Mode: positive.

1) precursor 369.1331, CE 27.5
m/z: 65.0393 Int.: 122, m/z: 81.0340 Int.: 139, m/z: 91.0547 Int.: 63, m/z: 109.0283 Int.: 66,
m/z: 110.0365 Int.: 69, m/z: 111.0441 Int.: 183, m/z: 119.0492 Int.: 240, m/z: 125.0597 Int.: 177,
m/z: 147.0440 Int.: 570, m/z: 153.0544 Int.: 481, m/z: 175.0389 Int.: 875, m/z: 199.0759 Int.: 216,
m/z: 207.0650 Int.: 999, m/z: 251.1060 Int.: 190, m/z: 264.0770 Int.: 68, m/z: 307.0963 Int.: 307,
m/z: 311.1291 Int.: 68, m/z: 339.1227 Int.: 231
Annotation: Ion formula probably C21H21O6+. Estimated probability 0.78.
Peak formulas, by exact mass: 65.0393 C5H5+; 81.0340 C5H5O+; 91.0547 C7H7+; 109.0283 C6H5O2+; 111.0441 C6H7O2+; 119.0492 C8H7O+; 125.0597 C7H9O2+; 147.0440 C9H7O2+; 153.0544 C8H9O3+; 175.0389 C10H7O3+; 199.0759 C13H11O2+; 207.0650 C11H11O4+; 251.1060 C17H15O2+; 307.0963 C19H15O4+; 311.1291 C19H19O4+; 339.1227 C20H19O5+

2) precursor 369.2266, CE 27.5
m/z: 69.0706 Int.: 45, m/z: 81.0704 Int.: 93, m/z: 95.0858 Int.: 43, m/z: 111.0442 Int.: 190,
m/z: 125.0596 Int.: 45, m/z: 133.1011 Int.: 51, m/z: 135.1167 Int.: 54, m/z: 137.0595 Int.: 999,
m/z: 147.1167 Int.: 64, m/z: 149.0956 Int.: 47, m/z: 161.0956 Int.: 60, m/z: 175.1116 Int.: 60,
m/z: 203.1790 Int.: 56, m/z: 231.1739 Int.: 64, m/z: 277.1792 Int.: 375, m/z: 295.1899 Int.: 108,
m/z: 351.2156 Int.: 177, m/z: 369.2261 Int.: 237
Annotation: Composition C20H33O6+; not identified further. Estimated probability 0.92.
Peak formulas, by exact mass: 69.0706 C5H9+; 81.0704 C6H9+; 95.0858 C7H11+; 111.0442 C6H7O2+; 125.0596 C7H9O2+; 133.1011 C10H13+; 135.1167 C10H15+; 137.0595 C8H9O2+; 147.1167 C11H15+; 149.0956 C10H13O+; 161.0956 C11H13O+; 175.1116 C12H15O+; 203.1790 C15H23+; 231.1739 C16H23O+; 277.1792 C17H25O3+; 295.1899 C17H27O4+; 351.2156 C20H31O5+; 369.2261 C20H33O6+ (precursor)

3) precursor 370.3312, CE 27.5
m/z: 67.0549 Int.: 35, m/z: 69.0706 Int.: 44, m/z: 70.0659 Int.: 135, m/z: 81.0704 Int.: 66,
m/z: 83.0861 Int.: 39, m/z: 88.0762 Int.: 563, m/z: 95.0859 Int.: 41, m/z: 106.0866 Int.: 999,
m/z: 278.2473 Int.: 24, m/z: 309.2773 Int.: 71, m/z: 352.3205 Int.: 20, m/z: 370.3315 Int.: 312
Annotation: Level 3: C22H43NO3 | [M+H]+ | FA 18:1 amide of diethanolamine or isomer. Class: N-acyl amide. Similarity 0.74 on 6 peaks.
Peak formulas, by exact mass: 70.0659 C4H8N+; 88.0762 C4H10NO+; 106.0866 C4H12NO2+; 352.3205 C22H42NO2+; 370.3315 C22H44NO3+ (precursor)

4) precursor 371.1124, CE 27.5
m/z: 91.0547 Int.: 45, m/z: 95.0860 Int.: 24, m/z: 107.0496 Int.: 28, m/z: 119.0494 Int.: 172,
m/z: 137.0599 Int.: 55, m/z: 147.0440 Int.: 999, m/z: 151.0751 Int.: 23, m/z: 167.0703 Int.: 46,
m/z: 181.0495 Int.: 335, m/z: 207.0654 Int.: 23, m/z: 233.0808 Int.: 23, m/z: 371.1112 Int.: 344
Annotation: Likely formula C20H18O7 ([M+H]+, ion C20H19O7+). Estimated probability 0.73.
Ranked candidates for C20H18O7 [M+H]+: COc1cc(C=CC(=O)OC(=O)C=Cc2ccc(O)cc2)cc(OC)c1O 0.11; COc1cc(C=CC(=O)Oc2ccc(C=CC(=O)O)cc2)cc(OC)c1O (in silico) 0.05; COc1cc(C=CC(=O)O)cc(OC)c1OC(=O)C=Cc1ccc(O)cc1 (in silico) 0.03; none of these 0.81
Peak formulas, by exact mass: 91.0547 C7H7+; 119.0494 C8H7O+; 137.0599 C8H9O2+; 147.0440 C9H7O2+; 167.0703 C9H11O3+; 181.0495 C9H9O4+; 371.1112 C20H19O7+ (precursor)

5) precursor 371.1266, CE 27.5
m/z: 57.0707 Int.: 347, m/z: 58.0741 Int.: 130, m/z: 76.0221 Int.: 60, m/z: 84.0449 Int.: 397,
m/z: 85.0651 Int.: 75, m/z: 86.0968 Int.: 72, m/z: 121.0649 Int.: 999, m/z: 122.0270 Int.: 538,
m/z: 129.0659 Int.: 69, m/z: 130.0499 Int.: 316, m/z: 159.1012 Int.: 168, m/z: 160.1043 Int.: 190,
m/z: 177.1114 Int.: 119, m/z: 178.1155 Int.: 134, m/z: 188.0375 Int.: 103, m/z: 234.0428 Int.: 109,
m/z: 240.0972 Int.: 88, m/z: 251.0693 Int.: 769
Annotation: Likely formula C16H22N2O6S ([M+H]+, ion C16H23N2O6S+). Class: Carboxylic acids and derivatives. Estimated probability 0.99.
Ranked candidates for C16H22N2O6S [M+H]+: COc1ccc(CNC(CCC(=O)NC(CS)C(=O)O)C(=O)O)cc1 0.10; CC(NC(CCC(=O)NC(CS)C(=O)O)C(=O)O)c1ccccc1O (in silico) 0.05; none of these 0.85
Peak formulas, by exact mass: 57.0707 C4H9+; 76.0221 C2H6NS+; 84.0449 C4H6NO+; 85.0651 C5H9O+; 86.0968 C5H12N+; 121.0649 C8H9O+; 122.0270 C3H8NO2S+; 129.0659 C5H9N2O2+; 130.0499 C5H8NO3+; 159.1012 C8H15O3+; 177.1114 C8H17O4+; 188.0375 C7H10NO3S+; 234.0428 C8H12NO5S+; 251.0693 C8H15N2O5S+

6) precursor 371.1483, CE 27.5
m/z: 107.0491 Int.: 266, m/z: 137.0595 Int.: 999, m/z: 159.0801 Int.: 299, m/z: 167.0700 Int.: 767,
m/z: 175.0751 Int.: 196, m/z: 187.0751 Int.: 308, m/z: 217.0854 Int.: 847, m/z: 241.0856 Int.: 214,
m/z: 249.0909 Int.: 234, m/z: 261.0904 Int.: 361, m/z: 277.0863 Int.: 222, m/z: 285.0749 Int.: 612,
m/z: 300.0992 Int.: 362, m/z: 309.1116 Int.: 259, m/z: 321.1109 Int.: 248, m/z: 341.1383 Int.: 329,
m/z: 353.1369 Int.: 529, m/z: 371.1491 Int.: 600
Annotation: Composition C21H23O6+; not identified further. Estimated probability 0.99.
Peak formulas, by exact mass: 107.0491 C7H7O+; 137.0595 C8H9O2+; 159.0801 C11H11O+; 167.0700 C9H11O3+; 175.0751 C11H11O2+; 187.0751 C12H11O2+; 217.0854 C13H13O3+; 241.0856 C15H13O3+; 249.0909 C17H13O2+; 261.0904 C18H13O2+; 277.0863 C18H13O3+; 285.0749 C16H13O5+; 300.0992 C17H16O5+•; 309.1116 C19H17O4+; 341.1383 C20H21O5+; 371.1491 C21H23O6+ (precursor)

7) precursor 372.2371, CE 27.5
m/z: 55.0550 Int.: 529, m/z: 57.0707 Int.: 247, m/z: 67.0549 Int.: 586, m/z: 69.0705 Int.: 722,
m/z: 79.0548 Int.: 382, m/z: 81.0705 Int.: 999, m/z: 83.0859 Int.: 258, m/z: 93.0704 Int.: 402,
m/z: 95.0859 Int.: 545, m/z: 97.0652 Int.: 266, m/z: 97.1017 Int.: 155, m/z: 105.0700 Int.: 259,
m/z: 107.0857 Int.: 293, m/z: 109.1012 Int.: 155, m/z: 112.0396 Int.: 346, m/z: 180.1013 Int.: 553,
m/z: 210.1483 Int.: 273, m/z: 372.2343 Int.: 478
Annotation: Ion formula probably C19H34NO6+. Estimated probability 0.86.
Peak formulas, by exact mass: 55.0550 C4H7+; 57.0707 C4H9+; 67.0549 C5H7+; 69.0705 C5H9+; 79.0548 C6H7+; 81.0705 C6H9+; 83.0859 C6H11+; 93.0704 C7H9+; 95.0859 C7H11+; 97.0652 C6H9O+; 97.1017 C7H13+; 105.0700 C8H9+; 107.0857 C8H11+; 109.1012 C8H13+; 112.0396 C5H6NO2+; 180.1013 C10H14NO2+; 210.1483 C12H20NO2+; 372.2343 C19H34NO6+ (precursor)

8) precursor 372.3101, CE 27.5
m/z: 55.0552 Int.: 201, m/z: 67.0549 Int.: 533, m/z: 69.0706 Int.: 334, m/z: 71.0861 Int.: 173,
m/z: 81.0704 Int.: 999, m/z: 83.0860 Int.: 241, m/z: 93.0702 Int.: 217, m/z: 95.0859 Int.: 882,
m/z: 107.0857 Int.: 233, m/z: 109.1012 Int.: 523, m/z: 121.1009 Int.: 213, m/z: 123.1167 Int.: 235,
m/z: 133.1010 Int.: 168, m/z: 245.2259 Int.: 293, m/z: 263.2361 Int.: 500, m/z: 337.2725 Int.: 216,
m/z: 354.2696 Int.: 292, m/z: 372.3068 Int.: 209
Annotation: C21H38O4, [M+NH4]+: MG 18:2 or an isomer (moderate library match). Class: monoacylglycerol.
Peak formulas, by exact mass: 71.0861 C5H11+; 81.0704 C6H9+; 83.0860 C6H11+; 93.0702 C7H9+; 95.0859 C7H11+; 107.0857 C8H11+; 109.1012 C8H13+; 121.1009 C9H13+; 123.1167 C9H15+; 133.1010 C10H13+; 245.2259 C18H29+; 263.2361 C18H31O+; 337.2725 C21H37O3+; 372.3068 C21H42NO4+ (precursor)

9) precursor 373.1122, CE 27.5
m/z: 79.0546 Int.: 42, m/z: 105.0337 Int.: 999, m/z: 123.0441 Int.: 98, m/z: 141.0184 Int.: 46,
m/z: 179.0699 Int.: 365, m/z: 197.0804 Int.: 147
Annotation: [M+H]+ of 6-(3-benzoyloxy-2-hydroxypropoxy)-3,4,5-trihydroxyoxane-2-carboxylic acid (C16H20O10); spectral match. O=C(OCC(O)COC1OC(C(=O)O)C(O)C(O)C1O)c1ccccc1 Isomers are not excluded. Belongs to Organic oxygen compounds > Organooxygen compounds.
Peak formulas, by exact mass: 79.0546 C6H7+; 105.0337 C7H5O+; 123.0441 C7H7O2+; 141.0184 C6H5O4+; 179.0699 C10H11O3+; 197.0804 C10H13O4+

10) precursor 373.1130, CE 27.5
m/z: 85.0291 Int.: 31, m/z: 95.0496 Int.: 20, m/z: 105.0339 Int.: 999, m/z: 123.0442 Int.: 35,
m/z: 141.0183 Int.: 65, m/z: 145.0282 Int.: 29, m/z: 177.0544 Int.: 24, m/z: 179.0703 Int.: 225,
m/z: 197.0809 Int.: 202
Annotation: [M+H]+, C16H20O10, O=C(OCC(O)COC1OC(C(=O)O)C(O)C(O)C1O)c1ccccc1, 6-(3-benzoyloxy-2-hydroxypropoxy)-3,4,5-trihydroxyoxane-2-carboxylic acid [level 2] Isomers are not excluded. Class: Organooxygen compounds.
Peak formulas, by exact mass: 85.0291 C4H5O2+; 95.0496 C6H7O+; 105.0339 C7H5O+; 123.0442 C7H7O2+; 141.0183 C6H5O4+; 145.0282 C9H5O2+; 177.0544 C10H9O3+; 179.0703 C10H11O3+; 197.0809 C10H13O4+

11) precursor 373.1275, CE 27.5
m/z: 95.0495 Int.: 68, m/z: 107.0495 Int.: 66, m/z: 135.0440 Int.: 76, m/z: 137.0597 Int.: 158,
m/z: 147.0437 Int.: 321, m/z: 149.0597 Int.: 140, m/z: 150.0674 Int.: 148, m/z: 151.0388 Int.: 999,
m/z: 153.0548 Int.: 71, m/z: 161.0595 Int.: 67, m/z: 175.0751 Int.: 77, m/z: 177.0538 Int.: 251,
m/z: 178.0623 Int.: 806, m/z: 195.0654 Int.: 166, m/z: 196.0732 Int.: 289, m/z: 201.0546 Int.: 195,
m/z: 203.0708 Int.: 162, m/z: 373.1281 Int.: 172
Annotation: Likely formula C20H20O7 ([M+H]+, ion C20H21O7+). Estimated probability 0.88.
Ranked candidates for C20H20O7 [M+H]+: COc1cc(C(=O)C(CO)Oc2ccc(C=CC=O)cc2OC)ccc1O (in silico) 0.18; none of these 0.82
Peak formulas, by exact mass: 95.0495 C6H7O+; 107.0495 C7H7O+; 135.0440 C8H7O2+; 137.0597 C8H9O2+; 147.0437 C9H7O2+; 149.0597 C9H9O2+; 150.0674 C9H10O2+•; 151.0388 C8H7O3+; 153.0548 C8H9O3+; 161.0595 C10H9O2+; 175.0751 C11H11O2+; 177.0538 C10H9O3+; 178.0623 C10H10O3+•; 195.0654 C10H11O4+; 196.0732 C10H12O4+•; 201.0546 C12H9O3+; 203.0708 C12H11O3+; 373.1281 C20H21O7+ (precursor)

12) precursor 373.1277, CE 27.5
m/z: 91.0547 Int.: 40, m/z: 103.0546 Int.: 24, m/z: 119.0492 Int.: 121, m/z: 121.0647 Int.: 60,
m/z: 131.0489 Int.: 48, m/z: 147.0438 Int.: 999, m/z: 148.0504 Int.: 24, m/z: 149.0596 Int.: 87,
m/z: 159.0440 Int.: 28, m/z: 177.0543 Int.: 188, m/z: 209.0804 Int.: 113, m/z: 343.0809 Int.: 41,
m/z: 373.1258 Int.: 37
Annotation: Likely formula C20H20O7 ([M+H]+, ion C20H21O7+). Estimated probability 0.89.
Peak formulas, by exact mass: 91.0547 C7H7+; 119.0492 C8H7O+; 121.0647 C8H9O+; 131.0489 C9H7O+; 147.0438 C9H7O2+; 149.0596 C9H9O2+; 177.0543 C10H9O3+; 209.0804 C11H13O4+; 343.0809 C18H15O7+; 373.1258 C20H21O7+ (precursor)

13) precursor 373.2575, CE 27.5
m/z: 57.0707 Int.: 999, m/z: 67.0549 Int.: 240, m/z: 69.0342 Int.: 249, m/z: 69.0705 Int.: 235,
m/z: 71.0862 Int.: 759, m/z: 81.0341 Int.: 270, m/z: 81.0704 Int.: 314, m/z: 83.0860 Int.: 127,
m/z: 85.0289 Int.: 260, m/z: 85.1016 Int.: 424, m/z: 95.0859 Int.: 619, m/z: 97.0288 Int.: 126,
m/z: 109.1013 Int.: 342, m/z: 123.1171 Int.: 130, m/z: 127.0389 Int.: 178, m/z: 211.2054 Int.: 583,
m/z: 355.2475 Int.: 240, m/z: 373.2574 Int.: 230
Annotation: Composition C20H37O6+; not identified further. Estimated probability 0.99.
Ranked candidates for C20H38O7 [M+H-H2O]+: CCCCCCCCCCCCCC(=O)OCC1OC(O)C(O)C(O)C1O 0.05; CCCCCCCCCCCCCC(=O)OCC(O)C(O)C(O)C(O)C=O 0.05; none of these 0.90
Peak formulas, by exact mass: 57.0707 C4H9+; 67.0549 C5H7+; 69.0342 C4H5O+; 69.0705 C5H9+; 71.0862 C5H11+; 81.0341 C5H5O+; 81.0704 C6H9+; 83.0860 C6H11+; 85.0289 C4H5O2+; 85.1016 C6H13+; 95.0859 C7H11+; 97.0288 C5H5O2+; 109.1013 C8H13+; 123.1171 C9H15+; 127.0389 C6H7O3+; 211.2054 C14H27O+; 355.2475 C20H35O5+; 373.2574 C20H37O6+ (precursor)

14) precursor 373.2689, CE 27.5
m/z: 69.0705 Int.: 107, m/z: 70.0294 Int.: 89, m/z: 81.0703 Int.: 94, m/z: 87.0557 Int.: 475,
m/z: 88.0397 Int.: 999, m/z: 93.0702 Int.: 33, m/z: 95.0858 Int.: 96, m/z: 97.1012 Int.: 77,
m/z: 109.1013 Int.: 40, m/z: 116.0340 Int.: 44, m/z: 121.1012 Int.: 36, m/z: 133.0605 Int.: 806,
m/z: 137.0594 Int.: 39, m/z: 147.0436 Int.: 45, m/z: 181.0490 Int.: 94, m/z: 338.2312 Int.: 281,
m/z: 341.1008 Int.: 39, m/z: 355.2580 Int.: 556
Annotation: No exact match. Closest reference: 3-hydroxyhexadecanoyl asparagine, CCCCCCCCCCCCCC(O)CC(=O)NC(CC(N)=O)C(=O)O ([M+H]+ 387.2853), shifted by -14.0157 (-CH2). So [M+H]+ of C19H36N2O5. Likely change: one CH2 fewer (demethylated form or lower homolog). The link is tentative.
Peak formulas, by exact mass: 69.0705 C5H9+; 70.0294 C3H4NO+; 81.0703 C6H9+; 87.0557 C3H7N2O+; 88.0397 C3H6NO2+; 93.0702 C7H9+; 95.0858 C7H11+; 97.1012 C7H13+; 109.1013 C8H13+; 116.0340 C4H6NO3+; 121.1012 C9H13+; 133.0605 C4H9N2O3+; 355.2580 C19H35N2O4+

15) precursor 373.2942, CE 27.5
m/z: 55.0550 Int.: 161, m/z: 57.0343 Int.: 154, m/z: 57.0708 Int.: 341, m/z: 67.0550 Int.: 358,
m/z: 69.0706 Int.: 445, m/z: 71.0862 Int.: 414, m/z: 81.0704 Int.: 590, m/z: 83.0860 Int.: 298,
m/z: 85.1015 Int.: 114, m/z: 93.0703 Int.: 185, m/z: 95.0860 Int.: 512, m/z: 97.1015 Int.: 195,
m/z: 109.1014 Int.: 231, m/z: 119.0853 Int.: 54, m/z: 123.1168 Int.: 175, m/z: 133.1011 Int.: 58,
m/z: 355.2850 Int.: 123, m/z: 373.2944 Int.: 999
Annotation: Likely formula C21H40O5 ([M+H]+, ion C21H41O5+). Estimated probability 0.96.
Peak formulas, by exact mass: 55.0550 C4H7+; 57.0343 C3H5O+; 57.0708 C4H9+; 67.0550 C5H7+; 69.0706 C5H9+; 71.0862 C5H11+; 81.0704 C6H9+; 83.0860 C6H11+; 85.1015 C6H13+; 93.0703 C7H9+; 95.0860 C7H11+; 97.1015 C7H13+; 109.1014 C8H13+; 119.0853 C9H11+; 123.1168 C9H15+; 133.1011 C10H13+; 355.2850 C21H39O4+; 373.2944 C21H41O5+ (precursor)

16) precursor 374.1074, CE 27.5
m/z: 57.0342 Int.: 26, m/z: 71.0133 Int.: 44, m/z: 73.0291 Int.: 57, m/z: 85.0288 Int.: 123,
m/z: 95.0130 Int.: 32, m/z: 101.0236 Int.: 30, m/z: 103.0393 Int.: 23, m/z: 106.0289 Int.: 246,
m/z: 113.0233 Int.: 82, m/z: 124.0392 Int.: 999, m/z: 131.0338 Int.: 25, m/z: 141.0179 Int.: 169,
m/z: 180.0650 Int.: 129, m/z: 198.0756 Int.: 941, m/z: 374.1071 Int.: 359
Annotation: Composition C15H20NO10+; not identified further. Class: Organooxygen compounds. Estimated probability 1.00.
Peak formulas, by exact mass: 71.0133 C3H3O2+; 73.0291 C3H5O2+; 85.0288 C4H5O2+; 106.0289 C6H4NO+; 113.0233 C5H5O3+; 124.0392 C6H6NO2+; 141.0179 C6H5O4+; 180.0650 C9H10NO3+; 198.0756 C9H12NO4+; 374.1071 C15H20NO10+ (precursor)

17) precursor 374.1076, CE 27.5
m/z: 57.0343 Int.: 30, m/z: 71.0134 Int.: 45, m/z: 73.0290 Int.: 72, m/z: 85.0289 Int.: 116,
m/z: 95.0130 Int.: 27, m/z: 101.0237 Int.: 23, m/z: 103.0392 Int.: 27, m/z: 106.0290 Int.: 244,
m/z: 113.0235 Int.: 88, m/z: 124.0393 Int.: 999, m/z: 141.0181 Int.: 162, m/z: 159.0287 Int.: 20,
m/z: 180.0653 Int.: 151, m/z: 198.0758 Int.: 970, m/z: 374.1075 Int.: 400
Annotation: Composition C15H20NO10+; not identified further. Class: Organooxygen compounds. Estimated probability 1.00.
Peak formulas, by exact mass: 71.0134 C3H3O2+; 73.0290 C3H5O2+; 85.0289 C4H5O2+; 106.0290 C6H4NO+; 113.0235 C5H5O3+; 124.0393 C6H6NO2+; 141.0181 C6H5O4+; 180.0653 C9H10NO3+; 198.0758 C9H12NO4+; 374.1075 C15H20NO10+ (precursor)

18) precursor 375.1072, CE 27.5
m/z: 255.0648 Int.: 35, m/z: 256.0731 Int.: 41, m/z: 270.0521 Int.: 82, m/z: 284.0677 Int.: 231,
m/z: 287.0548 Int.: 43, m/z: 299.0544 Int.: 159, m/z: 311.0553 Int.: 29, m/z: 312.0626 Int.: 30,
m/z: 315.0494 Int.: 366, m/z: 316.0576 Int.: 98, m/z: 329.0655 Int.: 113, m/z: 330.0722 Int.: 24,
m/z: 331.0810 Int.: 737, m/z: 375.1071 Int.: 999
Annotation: Likely formula C19H18O8 ([M+H]+, ion C19H19O8+). Class: Flavonoids. Estimated probability 0.94.
Peak formulas, by exact mass: 255.0648 C15H11O4+; 270.0521 C15H10O5+•; 284.0677 C16H12O5+•; 287.0548 C15H11O6+; 299.0544 C16H11O6+; 315.0494 C16H11O7+; 316.0576 C16H12O7+•; 329.0655 C17H13O7+; 331.0810 C17H15O7+; 375.1071 C19H19O8+ (precursor)

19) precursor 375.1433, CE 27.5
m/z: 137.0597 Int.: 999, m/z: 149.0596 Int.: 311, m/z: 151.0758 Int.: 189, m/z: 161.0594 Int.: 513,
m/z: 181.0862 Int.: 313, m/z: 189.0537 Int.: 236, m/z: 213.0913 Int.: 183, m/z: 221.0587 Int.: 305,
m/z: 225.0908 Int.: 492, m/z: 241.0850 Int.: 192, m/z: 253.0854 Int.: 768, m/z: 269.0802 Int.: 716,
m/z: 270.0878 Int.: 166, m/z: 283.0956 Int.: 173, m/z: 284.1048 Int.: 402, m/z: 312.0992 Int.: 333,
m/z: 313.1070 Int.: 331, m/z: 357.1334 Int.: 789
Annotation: Likely formula C20H22O7 ([M+H]+, ion C20H23O7+). Estimated probability 0.82.
Ranked candidates: COc1cc(C2Oc3c(OC)cc(C(=O)CCO)cc3C2CO)ccc1O as [M+H]+ 0.18; COc1cc(C2Oc3c(OC)cc(C(O)C(O)CO)cc3C2CO)ccc1O as [M+H-H2O]+ 0.07; none of these 0.75
Peak formulas, by exact mass: 137.0597 C8H9O2+; 149.0596 C9H9O2+; 151.0758 C9H11O2+; 161.0594 C10H9O2+; 181.0862 C10H13O3+; 213.0913 C14H13O2+; 225.0908 C15H13O2+; 241.0850 C15H13O3+; 253.0854 C16H13O3+; 269.0802 C16H13O4+; 270.0878 C16H14O4+•; 283.0956 C17H15O4+; 284.1048 C17H16O4+•; 312.0992 C18H16O5+•; 313.1070 C18H17O5+; 357.1334 C20H21O6+

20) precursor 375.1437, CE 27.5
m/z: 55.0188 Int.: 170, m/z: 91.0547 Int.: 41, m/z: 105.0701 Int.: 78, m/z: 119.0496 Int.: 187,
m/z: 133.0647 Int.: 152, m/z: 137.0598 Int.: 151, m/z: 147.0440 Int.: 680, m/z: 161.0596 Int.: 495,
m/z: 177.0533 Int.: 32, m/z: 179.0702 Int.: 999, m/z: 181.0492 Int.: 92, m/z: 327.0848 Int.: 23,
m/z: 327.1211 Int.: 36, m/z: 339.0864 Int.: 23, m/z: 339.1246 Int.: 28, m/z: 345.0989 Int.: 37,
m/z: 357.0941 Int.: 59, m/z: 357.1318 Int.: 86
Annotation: Likely formula C20H22O7 ([M+H]+, ion C20H23O7+). Estimated probability 0.75.
Ranked candidates for C20H22O7 [M+H]+: Erythro-Guaiacylglycerol-beta-coniferyl aldehyde ether, COc1cc(C(O)C(CO)Oc2ccc(C=CC=O)cc2OC)ccc1O 0.21; COc1cc(C(O)C(O)COc2ccc(C=CC=O)cc2OC)ccc1O 0.12; none of these 0.67
Peak formulas, by exact mass: 55.0188 C3H3O+; 91.0547 C7H7+; 105.0701 C8H9+; 119.0496 C8H7O+; 133.0647 C9H9O+; 137.0598 C8H9O2+; 147.0440 C9H7O2+; 161.0596 C10H9O2+; 179.0702 C10H11O3+; 181.0492 C9H9O4+

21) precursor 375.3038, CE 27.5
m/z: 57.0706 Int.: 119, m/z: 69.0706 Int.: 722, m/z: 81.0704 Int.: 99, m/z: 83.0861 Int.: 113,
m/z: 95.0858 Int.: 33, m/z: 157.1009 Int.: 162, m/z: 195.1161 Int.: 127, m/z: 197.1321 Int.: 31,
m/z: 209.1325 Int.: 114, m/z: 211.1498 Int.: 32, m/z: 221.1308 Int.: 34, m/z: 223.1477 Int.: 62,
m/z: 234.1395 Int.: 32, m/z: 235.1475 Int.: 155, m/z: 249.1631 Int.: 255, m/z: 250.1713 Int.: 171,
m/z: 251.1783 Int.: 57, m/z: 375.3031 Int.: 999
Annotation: Composition C28H39+; not identified further. Estimated probability 1.00.
Peak formulas, by exact mass: 57.0706 C4H9+; 69.0706 C5H9+; 81.0704 C6H9+; 83.0861 C6H11+; 95.0858 C7H11+; 157.1009 C12H13+; 195.1161 C15H15+; 197.1321 C15H17+; 209.1325 C16H17+; 223.1477 C17H19+; 235.1475 C18H19+; 249.1631 C19H21+; 250.1713 C19H22+•; 375.3031 C28H39+ (precursor)

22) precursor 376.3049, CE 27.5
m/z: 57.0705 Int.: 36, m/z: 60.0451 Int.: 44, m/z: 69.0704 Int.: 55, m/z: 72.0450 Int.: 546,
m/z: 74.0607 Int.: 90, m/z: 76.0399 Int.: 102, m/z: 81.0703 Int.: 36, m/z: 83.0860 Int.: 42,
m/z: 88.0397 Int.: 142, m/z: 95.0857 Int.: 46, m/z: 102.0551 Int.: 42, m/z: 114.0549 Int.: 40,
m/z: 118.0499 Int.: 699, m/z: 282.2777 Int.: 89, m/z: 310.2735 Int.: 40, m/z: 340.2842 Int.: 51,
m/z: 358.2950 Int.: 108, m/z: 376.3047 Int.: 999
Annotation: Composition C20H42NO5+; not identified further. Class: Carboxylic acids and derivatives. Estimated probability 1.00.
Peak formulas, by exact mass: 57.0705 C4H9+; 60.0451 C2H6NO+; 69.0704 C5H9+; 72.0450 C3H6NO+; 74.0607 C3H8NO+; 76.0399 C2H6NO2+; 81.0703 C6H9+; 83.0860 C6H11+; 88.0397 C3H6NO2+; 95.0857 C7H11+; 102.0551 C4H8NO2+; 114.0549 C5H8NO2+; 118.0499 C4H8NO3+; 310.2735 C19H36NO2+; 340.2842 C20H38NO3+; 358.2950 C20H40NO4+; 376.3047 C20H42NO5+ (precursor)

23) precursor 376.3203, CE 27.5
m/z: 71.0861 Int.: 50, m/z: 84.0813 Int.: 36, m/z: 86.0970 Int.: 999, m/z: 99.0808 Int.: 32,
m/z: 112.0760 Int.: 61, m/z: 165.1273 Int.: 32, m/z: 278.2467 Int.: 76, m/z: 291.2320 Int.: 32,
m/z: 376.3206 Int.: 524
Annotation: Likely formula C24H41NO2 ([M+H]+, ion C24H42NO2+). Estimated probability 0.84.
Peak formulas, by exact mass: 71.0861 C5H11+; 86.0970 C5H12N+; 112.0760 C6H10NO+; 376.3206 C24H42NO2+ (precursor)

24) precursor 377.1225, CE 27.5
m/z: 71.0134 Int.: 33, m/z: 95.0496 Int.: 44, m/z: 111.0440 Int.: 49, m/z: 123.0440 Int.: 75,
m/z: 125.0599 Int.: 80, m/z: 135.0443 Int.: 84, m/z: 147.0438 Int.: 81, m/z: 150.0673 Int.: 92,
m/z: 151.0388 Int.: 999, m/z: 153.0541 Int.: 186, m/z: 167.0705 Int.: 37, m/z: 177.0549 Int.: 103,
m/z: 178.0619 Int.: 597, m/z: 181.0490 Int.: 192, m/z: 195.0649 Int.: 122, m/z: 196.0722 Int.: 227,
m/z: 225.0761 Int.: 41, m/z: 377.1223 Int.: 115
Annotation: Likely formula C19H20O8 ([M+H]+, ion C19H21O8+). Estimated probability 0.79.
Peak formulas, by exact mass: 95.0496 C6H7O+; 111.0440 C6H7O2+; 123.0440 C7H7O2+; 125.0599 C7H9O2+; 135.0443 C8H7O2+; 147.0438 C9H7O2+; 151.0388 C8H7O3+; 153.0541 C8H9O3+; 177.0549 C10H9O3+; 178.0619 C10H10O3+•; 181.0490 C9H9O4+; 195.0649 C10H11O4+; 196.0722 C10H12O4+•; 225.0761 C11H13O5+; 377.1223 C19H21O8+ (precursor)

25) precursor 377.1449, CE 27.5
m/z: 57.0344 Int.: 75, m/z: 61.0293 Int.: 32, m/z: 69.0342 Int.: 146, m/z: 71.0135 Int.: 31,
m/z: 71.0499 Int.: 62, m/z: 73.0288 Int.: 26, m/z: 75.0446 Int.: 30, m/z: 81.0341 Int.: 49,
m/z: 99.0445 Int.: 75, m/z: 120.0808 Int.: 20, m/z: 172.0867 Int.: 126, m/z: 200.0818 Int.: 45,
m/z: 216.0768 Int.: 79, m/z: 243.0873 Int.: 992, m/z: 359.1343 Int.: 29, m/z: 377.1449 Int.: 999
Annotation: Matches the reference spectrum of Riboflavin. Formula C17H20N4O6, ion [M+H]+, structure c1(C)cc2nc3c(=O)[nH]c(=O)nc-3n(CC(O)C(O)C(O)CO)c2cc1C. Class: Pteridines and derivatives. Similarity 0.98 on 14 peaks.
Peak formulas, by exact mass: 57.0344 C3H5O+; 61.0293 C2H5O2+; 69.0342 C4H5O+; 71.0135 C3H3O2+; 71.0499 C4H7O+; 73.0288 C3H5O2+; 75.0446 C3H7O2+; 81.0341 C5H5O+; 99.0445 C5H7O2+; 172.0867 C10H10N3+; 200.0818 C11H10N3O+; 216.0768 C11H10N3O2+; 359.1343 C17H19N4O5+; 377.1449 C17H21N4O6+ (precursor)

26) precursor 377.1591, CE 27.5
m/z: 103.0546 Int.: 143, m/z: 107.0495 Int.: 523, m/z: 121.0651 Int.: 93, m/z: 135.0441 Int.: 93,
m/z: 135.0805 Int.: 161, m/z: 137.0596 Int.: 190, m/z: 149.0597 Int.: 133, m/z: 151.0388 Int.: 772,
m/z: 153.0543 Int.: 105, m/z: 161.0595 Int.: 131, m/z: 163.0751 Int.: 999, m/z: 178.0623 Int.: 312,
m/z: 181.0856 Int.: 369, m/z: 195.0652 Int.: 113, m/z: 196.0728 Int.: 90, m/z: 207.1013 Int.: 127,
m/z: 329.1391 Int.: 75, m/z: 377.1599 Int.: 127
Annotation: Composition C20H25O7+; not identified further. Estimated probability 1.00.
Peak formulas, by exact mass: 103.0546 C8H7+; 107.0495 C7H7O+; 121.0651 C8H9O+; 135.0441 C8H7O2+; 135.0805 C9H11O+; 137.0596 C8H9O2+; 149.0597 C9H9O2+; 151.0388 C8H7O3+; 153.0543 C8H9O3+; 161.0595 C10H9O2+; 163.0751 C10H11O2+; 178.0623 C10H10O3+•; 181.0856 C10H13O3+; 195.0652 C10H11O4+; 207.1013 C12H15O3+; 329.1391 C19H21O5+; 377.1599 C20H25O7+ (precursor)

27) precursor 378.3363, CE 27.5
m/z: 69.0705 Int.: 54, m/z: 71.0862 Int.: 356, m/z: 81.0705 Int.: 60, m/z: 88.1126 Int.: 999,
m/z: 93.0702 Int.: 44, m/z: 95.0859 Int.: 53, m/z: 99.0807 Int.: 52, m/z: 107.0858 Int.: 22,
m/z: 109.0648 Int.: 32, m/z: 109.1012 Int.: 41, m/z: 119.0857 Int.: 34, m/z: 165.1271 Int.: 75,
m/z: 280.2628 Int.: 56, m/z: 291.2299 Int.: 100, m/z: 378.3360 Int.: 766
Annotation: Likely formula C24H43NO2 ([M+H]+, ion C24H44NO2+). Class: Fatty Acyls. Estimated probability 0.84.
Peak formulas, by exact mass: 69.0705 C5H9+; 71.0862 C5H11+; 81.0705 C6H9+; 88.1126 C5H14N+; 93.0702 C7H9+; 95.0859 C7H11+; 99.0807 C6H11O+; 109.1012 C8H13+; 165.1271 C11H17O+; 280.2628 C18H34NO+; 378.3360 C24H44NO2+ (precursor)

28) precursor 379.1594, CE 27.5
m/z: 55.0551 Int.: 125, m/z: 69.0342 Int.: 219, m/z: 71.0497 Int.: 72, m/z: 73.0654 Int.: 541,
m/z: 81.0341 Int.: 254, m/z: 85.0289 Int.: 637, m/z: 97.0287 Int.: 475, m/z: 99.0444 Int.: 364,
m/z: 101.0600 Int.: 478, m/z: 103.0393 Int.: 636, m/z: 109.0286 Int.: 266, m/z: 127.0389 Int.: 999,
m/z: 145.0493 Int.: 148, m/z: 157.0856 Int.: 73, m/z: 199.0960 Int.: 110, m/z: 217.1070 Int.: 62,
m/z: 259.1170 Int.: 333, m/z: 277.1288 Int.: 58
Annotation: Composition C16H27O10+; not identified further. Estimated probability 0.97.
Peak formulas, by exact mass: 55.0551 C4H7+; 69.0342 C4H5O+; 71.0497 C4H7O+; 73.0654 C4H9O+; 81.0341 C5H5O+; 85.0289 C4H5O2+; 97.0287 C5H5O2+; 99.0444 C5H7O2+; 101.0600 C5H9O2+; 103.0393 C4H7O3+; 109.0286 C6H5O2+; 127.0389 C6H7O3+; 145.0493 C6H9O4+; 157.0856 C8H13O3+; 199.0960 C10H15O4+; 217.1070 C10H17O5+; 259.1170 C12H19O6+; 277.1288 C12H21O7+

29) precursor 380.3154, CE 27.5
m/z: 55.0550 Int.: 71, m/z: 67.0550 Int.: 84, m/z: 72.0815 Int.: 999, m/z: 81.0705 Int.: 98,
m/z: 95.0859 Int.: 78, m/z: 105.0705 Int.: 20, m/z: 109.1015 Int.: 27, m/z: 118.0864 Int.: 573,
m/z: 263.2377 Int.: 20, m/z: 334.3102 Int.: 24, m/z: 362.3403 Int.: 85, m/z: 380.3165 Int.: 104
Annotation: Likely formula C23H41NO3 ([M+H]+, ion C23H42NO3+). Class: Carboxylic acids and derivatives. Estimated probability 0.97.
Peak formulas, by exact mass: 55.0550 C4H7+; 67.0550 C5H7+; 72.0815 C4H10N+; 81.0705 C6H9+; 95.0859 C7H11+; 118.0864 C5H12NO2+; 380.3165 C23H42NO3+ (precursor)

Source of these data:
Organism listed for the study: Oryza sativa
Mass spectrometer: Q Exactive
Dataset: Reference metabolome of Oryza sativa, several tissues, redundant spectra removed
